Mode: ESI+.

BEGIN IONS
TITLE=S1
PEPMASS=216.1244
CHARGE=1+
175.098 100 C9H11N4+
134.072 87 C7H8N3+
216.125 77 C11H14N5+ (precursor)
174.091 68 C9H10N4+•
151.942 54
176.094 48 C8H10N5+
135.067 46 C6H7N4+
173.083 41 C9H9N4+
200.094 36 C10H10N5+
133.931 33
107.061 24 C6H7N2+
153.937 22
81.045 21 C4H5N2+
176.106 21 C9H12N4+•
133.064 21 C7H7N3+•
97.076 19 C5H9N2+
149.083 18 C7H9N4+
110.072 18 C5H8N3+
END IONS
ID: Ion formula C11H14N5+; adduct and structure open. RT 458 s.

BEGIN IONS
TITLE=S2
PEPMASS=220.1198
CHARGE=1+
179.093 100 C8H11N4O+
137.083 82 C6H9N4+
178.109 47 C8H12N5+
112.087 37 C5H10N3+
161.082 33 C8H9N4+
110.072 32 C5H8N3+
136.087 27 C7H10N3+
138.103 25 C7H12N3+
220.120 22 C10H14N5O+ (precursor)
111.092 16 C6H11N2+
149.083 16 C7H9N4+
97.076 16 C5H9N2+
202.109 16 C10H12N5+
134.072 15 C7H8N3+
163.098 15 C8H11N4+
179.112 15
175.098 14 C9H11N4+
177.114 14
END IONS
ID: Tentative composition C10H14N5O+. RT 462 s.

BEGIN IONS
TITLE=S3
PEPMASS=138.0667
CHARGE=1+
111.056 100 C5H7N2O+
138.067 51 C6H8N3O+ (precursor)
98.071 24
97.040 16 C4H5N2O+
56.050 14 C3H6N+
96.056 14 C4H6N3+
122.072 12
70.029 12 C3H4NO+
97.076 11
121.076 10
116.972 9
69.045 9 C3H5N2+
113.964 8
121.040 7 C6H5N2O+
95.060 6 C5H7N2+
112.059 6
111.092 5
81.045 5 C4H5N2+
END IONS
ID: Tentative composition C6H8N3O+. RT 430 s.

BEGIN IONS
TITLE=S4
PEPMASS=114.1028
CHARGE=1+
97.076 100 C5H9N2+
114.103 75 C5H12N3+ (precursor)
70.066 68 C4H8N+
72.081 54 C4H10N+
96.081 44
73.076 41 C3H9N2+
83.061 35 C4H7N2+
56.050 31 C3H6N+
58.066 17 C3H8N+
74.097 16 C4H12N+
71.061 14 C3H7N2+
98.097 11
67.030 10
59.037 10
59.061 8 C2H7N2+
55.055 7 C4H7+
98.060 5
80.050 5
END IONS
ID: Ion formula C5H12N3+; adduct and structure open. RT 472 s.

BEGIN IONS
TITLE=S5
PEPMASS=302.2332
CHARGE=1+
113.060 100 C6H9O2+
240.233 18 C15H30NO+
90.977 16
91.891 11
80.948 10
99.044 9 C5H7O2+
267.196 8 C16H27O3+
107.086 7 C8H11+
184.068 7
61.939 5
END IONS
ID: C16H32NO4+; most likely C16H28O4 as [M+NH4]+. No structure assigned. RT 258 s.

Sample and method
Organism: Homo sapiens
Mass spectrometer: Q Exactive
This injection: material: serum
Project: U19 T1000 Serum Untargeted Metabolomics
